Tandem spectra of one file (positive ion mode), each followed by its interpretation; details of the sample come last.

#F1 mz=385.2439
ions = [(183.1488, 100, "C10H19N2O+"), (211.1437, 67, "C11H19N2O2+"), (86.0963, 11, "C5H12N+"), (185.1644, 10, "C10H21N2O+"), (175.1074, 10, "C7H15N2O3+"), (310.2113, 10, "C16H28N3O3+ loss of C2H5NO2"), (385.2432, 8, "C18H33N4O5+ precursor"), (213.1593, 7, "C11H21N2O2+"), (288.1908, 3), (193.0492, 2)]
What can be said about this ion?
Likely formula C18H32N4O5 ([M+H]+, ion C18H33N4O5+). Class: Polypeptides. RT = 1.9 min.
Chance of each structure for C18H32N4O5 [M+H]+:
- CCC(C)C(NC(=O)C1CCCN1)C(=O)NC(C(=O)NCC(=O)O)C(C)C (in silico) 0.08
- CC(C)CC(NC(=O)C1CCCN1)C(=O)NC(C(=O)NCC(=O)O)C(C)C (in silico) 0.07
- other 0.85

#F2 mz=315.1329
ions = [(315.1334, 100, "C17H19N2O4+ precursor"), (96.0442, 63, "C5H6NO+"), (146.0961, 33, "C10H12N+"), (120.0805, 14, "C8H10N+"), (192.1014, 13, "C11H14NO2+"), (269.1274, 9, "C16H17N2O2+ loss of CH2O2"), (174.0909, 7, "C11H12NO+"), (146.0597, 5, "C9H8NO+"), (86.0963, 4, "C5H12N+"), (129.0696, 4, "C10H9+"), (118.0648, 3, "C8H8N+"), (297.1234, 3, "C17H17N2O3+ loss of H2O"), (105.0697, 2), (179.0809, 2)]
Which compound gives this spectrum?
The ion is C17H19N2O4+. Class: Carboxylic acids and derivatives. RT = 1.8 min.
Chance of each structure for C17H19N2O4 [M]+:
- CC(C(=O)NC(Cc1ccccc1)C(=O)O)[n+]1cccc(O)c1 (in silico) 0.22
- other 0.78

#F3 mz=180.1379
ions = [(180.1378, 100, "C11H18NO+ precursor"), (110.0598, 31, "C6H8NO+ loss of C5H10"), (162.0915, 4), (124.0754, 3, "C7H10NO+ loss of C4H8"), (152.1065, 1), (138.0911, 1), (162.1109, 1), (134.0961, 1), (137.0831, 1), (163.0750, 1), (152.0700, 1)]
Which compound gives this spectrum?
The ion is C11H18NO+. Class: Organonitrogen compounds. RT = 1.9 min

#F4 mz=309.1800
ions = [(309.1805, 100, "C16H25N2O4+ precursor"), (81.0335, 67, "C5H5O+"), (96.0442, 47, "C5H6NO+"), (177.0542, 19, "C10H9O3+"), (291.1339, 18), (243.1124, 17, "C14H15N2O2+ loss of C2H10O2"), (150.0910, 17, "C9H12NO+"), (273.1229, 12), (139.0387, 12, "C7H7O3+"), (118.0860, 11, "C5H12NO2+"), (121.0281, 11, "C7H5O2+"), (126.0910, 8, "C7H12NO+"), (143.1177, 8, "C7H15N2O+"), (125.1071, 8, "C7H13N2+")]
What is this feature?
Likely formula C16H24N2O4 ([M+H]+, ion C16H25N2O4+). RT = 1.9 min

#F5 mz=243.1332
ions = [(86.0962, 100, "C5H12N+"), (84.0443, 74, "C4H6NO+"), (132.1015, 60, "C6H14NO2+"), (197.1278, 46, "C10H17N2O2+ loss of CH2O2"), (243.1333, 8, "C11H19N2O4+ precursor"), (129.0654, 7, "C5H9N2O2+"), (141.0653, 6, "C6H9N2O2+"), (225.1226, 2)]
What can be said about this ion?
Likely formula C11H18N2O4 ([M+H]+, ion C11H19N2O4+). RT = 1.8 min.
Chance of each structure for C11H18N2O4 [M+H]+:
- 3-(5-butan-2-yl-3,6-dioxopiperazin-2-yl)propanoic acid, CCC(C)C1NC(=O)C(CCC(=O)O)NC1=O 0.07
- PyroglutamylIsoleucine, CCC(C)C(NC(=O)C1CCC(=O)N1)C(=O)O 0.06
- Pyroglutamylleucine, CC(C)CC(NC(=O)C1CCC(=O)N1)C(=O)O 0.05
- other 0.82

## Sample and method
Acquired on: Q Exactive
This injection: method: C18 reverse phase, ESI positive, Q Exactive; run type: standard; material: coffee stain extract; extract: methanol-water (1:1)
Data set: phase2 1000 teeth
Repository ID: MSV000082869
